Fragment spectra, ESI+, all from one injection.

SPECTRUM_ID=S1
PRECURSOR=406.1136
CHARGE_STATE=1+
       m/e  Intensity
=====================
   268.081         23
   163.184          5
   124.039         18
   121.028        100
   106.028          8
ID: The ion is C19H20NO9+. Confidence 0.99. tR 8.3 min.
Fragment ions: 106.028 C6H4NO+; 121.028 C7H5O2+; 124.039 C6H6NO2+; 268.081 C12H14NO6+ loss of C7H6O3

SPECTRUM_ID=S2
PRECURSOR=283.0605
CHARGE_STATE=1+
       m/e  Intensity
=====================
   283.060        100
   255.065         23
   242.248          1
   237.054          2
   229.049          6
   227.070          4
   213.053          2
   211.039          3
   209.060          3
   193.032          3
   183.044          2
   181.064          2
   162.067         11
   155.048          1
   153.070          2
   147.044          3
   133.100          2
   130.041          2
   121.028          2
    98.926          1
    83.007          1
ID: The ion is C16H11O5+. Confidence 1.00. tR 6.6 min.
Fragment ions: 121.028 C7H5O2+ loss of C9H6O3; 147.044 C9H7O2+ loss of C7H4O3; 153.070 C12H9+ loss of C4H2O5; 155.048 C11H7O+ loss of C5H4O4; 181.064 C13H9O+ loss of C3H2O4; 183.044 C12H7O2+ loss of C4H4O3; 211.039 C13H7O3+ loss of C3H4O2; 213.053 C13H9O3+ loss of C3H2O2; 229.049 C13H9O4+ loss of C3H2O; 237.054 C15H9O3+ loss of CH2O2; 255.065 C15H11O4+ loss of CO; 283.060 C16H11O5+ precursor

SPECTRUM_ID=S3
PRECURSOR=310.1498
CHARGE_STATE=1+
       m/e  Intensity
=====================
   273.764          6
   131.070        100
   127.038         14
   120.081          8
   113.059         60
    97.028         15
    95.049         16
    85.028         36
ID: C12H24NO8+; most likely C12H20O8 as [M+NH4]+. No structure assigned. Confidence 0.96. tR 4.1 min.
Fragment ions: 85.028 C4H5O2+; 95.049 C6H7O+; 97.028 C5H5O2+; 113.059 C6H9O2+ loss of C6H15NO6; 127.038 C6H7O3+ loss of C6H17NO5; 131.070 C6H11O3+ loss of C6H13NO5

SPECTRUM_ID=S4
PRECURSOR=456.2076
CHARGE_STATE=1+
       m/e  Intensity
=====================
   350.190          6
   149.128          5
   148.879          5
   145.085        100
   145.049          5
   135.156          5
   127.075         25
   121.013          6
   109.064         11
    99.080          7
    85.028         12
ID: C18H34NO12+; most likely C18H30O12 as [M+NH4]+. No structure assigned. Confidence 0.98. tR 5.9 min.
Fragment ions: 85.028 C4H5O2+; 99.080 C6H11O+; 109.064 C7H9O+; 121.013 C3H5O5+; 127.075 C7H11O2+; 145.049 C6H9O4+; 145.085 C7H13O3+

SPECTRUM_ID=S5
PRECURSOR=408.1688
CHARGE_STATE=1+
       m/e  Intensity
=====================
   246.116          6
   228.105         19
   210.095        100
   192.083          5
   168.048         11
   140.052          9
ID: C17H30NO8S+; most likely C17H29NO8S as [M+H]+. No structure assigned. Confidence 0.92. tR 8.4 min.
Fragment ions: 140.052 C7H10NS+; 168.048 C8H10NOS+; 192.083 C11H14NS+; 210.095 C11H16NOS+ loss of C6H14O7; 228.105 C11H18NO2S+ loss of C6H12O6

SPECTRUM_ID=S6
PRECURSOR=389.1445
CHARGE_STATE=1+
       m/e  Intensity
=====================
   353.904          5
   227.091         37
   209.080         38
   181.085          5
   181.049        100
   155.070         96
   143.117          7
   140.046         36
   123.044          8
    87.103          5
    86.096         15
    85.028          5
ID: Level 4: C17H24O10 | [M+H]+. tR 7.0 min.
Fragment ions: 85.028 C4H5O2+; 123.044 C7H7O2+; 140.046 C7H8O3+•; 155.070 C8H11O3+; 181.049 C9H9O4+; 181.085 C10H13O3+; 209.080 C11H13O4+ loss of C6H12O6; 227.091 C11H15O5+ loss of C6H10O5

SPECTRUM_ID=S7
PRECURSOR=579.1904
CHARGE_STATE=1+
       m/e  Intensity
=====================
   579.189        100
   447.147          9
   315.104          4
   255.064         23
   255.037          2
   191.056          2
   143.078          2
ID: Ion C23H30F3N4O10+; neutral C23H29F3N4O10, RDBE 10; structure open. tR 4.3 min.
Fragment ions: 143.078 C4H10F3N2+; 255.064 C15H11O4+; 447.147 C18H22F3N4O6+ loss of C5H8O4; 579.189 C23H30F3N4O10+ precursor

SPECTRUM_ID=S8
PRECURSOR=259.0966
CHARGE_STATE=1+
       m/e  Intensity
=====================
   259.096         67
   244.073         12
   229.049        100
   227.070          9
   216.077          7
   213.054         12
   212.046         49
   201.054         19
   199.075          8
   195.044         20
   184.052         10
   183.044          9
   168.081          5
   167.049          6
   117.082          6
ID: C15H15O4+; most likely C15H14O4 as [M+H]+. No structure assigned. Confidence 0.87. tR 6.8 min.
Fragment ions: 167.049 C12H7O+ loss of C3H8O3; 183.044 C12H7O2+ loss of C3H8O2; 195.044 C13H7O2+ loss of C2H8O2; 199.075 C13H11O2+ loss of C2H4O2; 201.054 C12H9O3+ loss of C3H6O; 212.046 C13H8O3+•; 213.054 C13H9O3+ loss of C2H6O; 227.070 C14H11O3+ loss of CH4O; 229.049 C13H9O4+ loss of C2H6; 259.096 C15H15O4+ precursor

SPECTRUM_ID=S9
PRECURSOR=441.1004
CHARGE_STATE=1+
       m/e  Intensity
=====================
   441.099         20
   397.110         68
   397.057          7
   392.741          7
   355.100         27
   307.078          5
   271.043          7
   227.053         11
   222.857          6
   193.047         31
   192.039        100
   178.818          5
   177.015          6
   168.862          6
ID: C17H22NaO12+; most likely C17H22O12 as [M+Na]+. No structure assigned. Class: Organooxygen compounds. Confidence 0.98. tR 5.7 min.
Fragment ions: 177.015 C7H6NaO4+; 192.039 C8H9NaO4+•; 193.047 C8H10NaO4+; 227.053 C8H12NaO6+; 271.043 C11H11O8+ loss of C6H11NaO4; 307.078 C13H16NaO7+ loss of C4H6O5; 355.100 C16H19O9+ loss of CH3NaO3; 441.099 C17H22NaO12+ precursor
Ranked candidates for C17H22O12 [M+Na]+: COc1cc(O)cc(OC)c1OC1OC(COC(=O)CC(=O)O)C(O)C(O)C1O (in silico) 0.13; COc1cc(OC2OC(COC(=O)CC(=O)O)C(O)C(O)C2O)cc(OC)c1O (in silico) 0.11; not listed 0.76

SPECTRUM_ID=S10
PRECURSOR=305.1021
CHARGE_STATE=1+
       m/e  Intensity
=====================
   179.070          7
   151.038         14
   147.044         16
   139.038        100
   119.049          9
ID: C16H17O6+; most likely C16H16O6 as [M+H]+. No structure assigned. Confidence 1.00. tR 8.6 min.
Fragment ions: 119.049 C8H7O+ loss of C8H10O5; 139.038 C7H7O3+ loss of C9H10O3; 147.044 C9H7O2+ loss of C7H10O4; 151.038 C8H7O3+ loss of C8H10O3; 179.070 C10H11O3+ loss of C6H6O3
Ranked candidates for C16H16O6 [M+H]+: Meciadanol, COC1Cc2c(O)cc(O)cc2OC1c1ccc(O)c(O)c1 0.27; Symplocosidin, COc1cc(C2Oc3cc(O)cc(O)c3CC2O)ccc1O 0.17; 4'-O-Methylcatechin, COc1ccc(C2Oc3cc(O)cc(O)c3CC2O)cc1O 0.12; COC1(c2ccc(O)c(O)c2)CCc2c(O)cc(O)cc2O1 0.03; not listed 0.41

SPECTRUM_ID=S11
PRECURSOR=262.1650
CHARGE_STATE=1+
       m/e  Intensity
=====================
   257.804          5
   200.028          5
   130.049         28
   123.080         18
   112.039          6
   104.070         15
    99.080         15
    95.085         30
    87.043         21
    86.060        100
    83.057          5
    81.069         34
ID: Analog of 3-hydroxynonanoyl GABA (CCCCCCC(O)CC(=O)NCCCC(=O)O); mass difference +1.9793, +O -CH2. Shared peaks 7, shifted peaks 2. That gives C12H23NO5 ([M+H]+). Treat the relationship as a lead only. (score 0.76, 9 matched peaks). tR 5.7 min.
Fragment ions: 81.069 C6H9+ loss of C6H15NO5; 86.060 C4H8NO+ loss of C8H16O4; 87.043 C4H7O2+ loss of C8H17NO3; 95.085 C7H11+ loss of C5H13NO5; 99.080 C6H11O+ loss of C6H13NO4; 104.070 C4H10NO2+ loss of C8H14O3; 112.039 C5H6NO2+ loss of C7H18O3; 123.080 C8H11O+ loss of C4H13NO4; 130.049 C5H8NO3+ loss of C7H16O2

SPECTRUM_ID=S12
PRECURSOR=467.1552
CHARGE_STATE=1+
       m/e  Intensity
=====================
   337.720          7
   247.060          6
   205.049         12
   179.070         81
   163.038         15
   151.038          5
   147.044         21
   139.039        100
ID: C22H27O11+; most likely C22H26O11 as [M+H]+. No structure assigned. Class: Flavonoids. Confidence 0.94. tR 8.6 min.
Fragment ions: 139.039 C7H7O3+; 147.044 C9H7O2+; 151.038 C8H7O3+; 163.038 C9H7O3+; 179.070 C10H11O3+; 205.049 C11H9O4+
Ranked candidates for C22H26O11 [M+H]+: COc1cc(C2Oc3cc(O)cc(OC4OC(CO)C(O)C(O)C4O)c3CC2O)ccc1O (in silico) 0.07; Symplocoside, COc1cc(C2Oc3cc(OC4OC(CO)C(O)C(O)C4O)cc(O)c3CC2O)ccc1O 0.05; not listed 0.88

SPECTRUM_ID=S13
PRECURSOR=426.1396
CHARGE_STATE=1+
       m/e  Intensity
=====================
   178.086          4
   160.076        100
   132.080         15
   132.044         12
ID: The ion is C19H24NO10+. Confidence 0.97. tR 8.2 min.
Fragment ions: 132.044 C8H6NO+; 132.080 C9H10N+; 160.076 C10H10NO+; 178.086 C10H12NO2+

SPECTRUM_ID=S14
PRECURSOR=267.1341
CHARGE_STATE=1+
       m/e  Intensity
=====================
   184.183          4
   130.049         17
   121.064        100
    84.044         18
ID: C13H19N2O4+; most likely C13H18N2O4 as [M+H]+. No structure assigned. Class: Carboxylic acids and derivatives. Confidence 1.00. tR 4.5 min.
Fragment ions: 84.044 C4H6NO+ loss of C9H13NO3; 121.064 C8H9O+ loss of C5H10N2O3; 130.049 C5H8NO3+ loss of C8H11NO
Ranked candidates for C13H18N2O4 [M+H]+: gamma-glutamyltyramine, NC(CCC(=O)NCCc1ccc(O)cc1)C(=O)O 0.56; not listed 0.44

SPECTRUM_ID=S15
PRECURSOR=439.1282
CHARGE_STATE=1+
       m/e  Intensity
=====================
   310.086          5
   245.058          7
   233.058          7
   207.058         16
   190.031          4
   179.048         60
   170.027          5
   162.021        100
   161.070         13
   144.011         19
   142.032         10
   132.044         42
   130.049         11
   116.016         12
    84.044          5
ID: C18H23N4O7S+; most likely C18H22N4O7S as [M+H]+. No structure assigned. Class: Carboxylic acids and derivatives. Confidence 0.94. tR 7.1 min.
Fragment ions: 84.044 C4H6NO+; 116.016 C4H6NOS+; 130.049 C5H8NO3+; 132.044 C8H6NO+; 142.032 C6H8NOS+; 144.011 C5H6NO2S+; 161.070 C9H9N2O+; 162.021 C5H8NO3S+; 190.031 C10H8NOS+; 207.058 C10H11N2OS+; 233.058 C8H13N2O4S+

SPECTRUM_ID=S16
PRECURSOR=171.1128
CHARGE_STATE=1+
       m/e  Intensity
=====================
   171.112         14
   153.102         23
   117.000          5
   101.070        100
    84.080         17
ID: C8H15N2O2+; most likely C8H14N2O2 as [M+H]+. No structure assigned. Confidence 0.99. tR 5.4 min.
Fragment ions: 84.080 C5H10N+ loss of C3H5NO2; 101.070 C4H9N2O+ loss of C4H6O; 153.102 C8H13N2O+ loss of H2O; 171.112 C8H15N2O2+ precursor

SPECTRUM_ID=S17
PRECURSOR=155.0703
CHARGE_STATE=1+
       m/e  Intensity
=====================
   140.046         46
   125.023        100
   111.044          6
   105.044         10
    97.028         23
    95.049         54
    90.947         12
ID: The ion is C8H11O3+. Class: Phenols. Possibly formed in the source. Confidence 1.00. tR 4.7 min.
Fragment ions: 95.049 C6H7O+ loss of C2H4O2; 97.028 C5H5O2+ loss of C3H6O; 111.044 C6H7O2+ loss of C2H4O; 125.023 C6H5O3+ loss of C2H6; 140.046 C7H8O3+•

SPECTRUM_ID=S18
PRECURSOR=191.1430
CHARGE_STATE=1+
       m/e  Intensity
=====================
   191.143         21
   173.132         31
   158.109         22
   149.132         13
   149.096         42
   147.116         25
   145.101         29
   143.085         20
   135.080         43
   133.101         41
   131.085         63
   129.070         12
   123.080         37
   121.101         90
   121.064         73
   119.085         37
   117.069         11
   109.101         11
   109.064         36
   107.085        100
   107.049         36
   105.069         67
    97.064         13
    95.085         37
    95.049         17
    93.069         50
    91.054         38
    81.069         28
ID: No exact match. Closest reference: Dihydrojasmonic Acid, CCCCCC1C(=O)CCC1CC(=O)O ([M+H-2H2O]+ 177.1274), shifted by +14.0157 (+CH2). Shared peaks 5, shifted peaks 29. Ion formula C13H19O+. Probably one more CH2 (methylated form or homolog); the site is not known. The link is tentative. tR 8.6 min.
Fragment ions: 81.069 C6H9+ loss of C7H10O; 91.054 C7H7+ loss of C6H12O; 93.069 C7H9+ loss of C6H10O; 95.049 C6H7O+ loss of C7H12; 95.085 C7H11+ loss of C6H8O; 97.064 C6H9O+ loss of C7H10; 105.069 C8H9+ loss of C5H10O; 107.049 C7H7O+ loss of C6H12; 107.085 C8H11+ loss of C5H8O; 109.064 C7H9O+ loss of C6H10; 109.101 C8H13+ loss of C5H6O; 117.069 C9H9+ loss of C4H10O; 119.085 C9H11+ loss of C4H8O; 121.064 C8H9O+ loss of C5H10; 121.101 C9H13+ loss of C4H6O; 123.080 C8H11O+ loss of C5H8; 129.070 C10H9+ loss of C3H10O; 131.085 C10H11+ loss of C3H8O; 133.101 C10H13+ loss of C3H6O; 135.080 C9H11O+ loss of C4H8; 143.085 C11H11+ loss of C2H8O; 145.101 C11H13+ loss of C2H6O; 147.116 C11H15+ loss of C2H4O; 149.096 C10H13O+ loss of C3H6; 149.132 C11H17+ loss of C2H2O; 158.109 C12H14+•; 173.132 C13H17+ loss of H2O; 191.143 C13H19O+ precursor

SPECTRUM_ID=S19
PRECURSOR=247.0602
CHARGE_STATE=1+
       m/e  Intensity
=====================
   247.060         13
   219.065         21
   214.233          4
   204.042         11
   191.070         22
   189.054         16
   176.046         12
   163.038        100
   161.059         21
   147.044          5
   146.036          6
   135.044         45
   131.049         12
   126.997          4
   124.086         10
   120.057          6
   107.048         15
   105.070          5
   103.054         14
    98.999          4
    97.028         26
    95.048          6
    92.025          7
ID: The ion is C13H11O5+. Confidence 1.00. tR 8.5 min.
Fragment ions: 95.048 C6H7O+ loss of C7H4O4; 97.028 C5H5O2+ loss of C8H6O3; 103.054 C8H7+ loss of C5H4O5; 107.048 C7H7O+ loss of C6H4O4; 131.049 C9H7O+ loss of C4H4O4; 135.044 C8H7O2+ loss of C5H4O3; 147.044 C9H7O2+ loss of C4H4O3; 161.059 C10H9O2+ loss of C3H2O3; 163.038 C9H7O3+ loss of C4H4O2; 176.046 C10H8O3+•; 189.054 C11H9O3+ loss of C2H2O2; 191.070 C11H11O3+ loss of C2O2; 204.042 C11H8O4+•; 219.065 C12H11O4+ loss of CO; 247.060 C13H11O5+ precursor

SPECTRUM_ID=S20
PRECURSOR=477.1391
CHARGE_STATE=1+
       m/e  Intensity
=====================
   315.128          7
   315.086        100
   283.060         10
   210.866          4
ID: The ion is C23H25O11+. Confidence 0.98. tR 8.1 min.
Fragment ions: 315.086 C17H15O6+ loss of C6H10O5

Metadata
Organism or sample type: Sorghum bicolor
Mass spectrometer: Orbitrap Fusion
Preparation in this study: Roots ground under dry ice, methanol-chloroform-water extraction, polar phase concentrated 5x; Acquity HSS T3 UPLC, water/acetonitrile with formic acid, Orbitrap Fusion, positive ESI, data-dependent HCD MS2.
Sample metadata: material: root; strain: accession PI29; method: HSS T3 reversed-phase LC, positive ESI, Orbitrap Fusion
Title: Sorghum Root Metabolomics
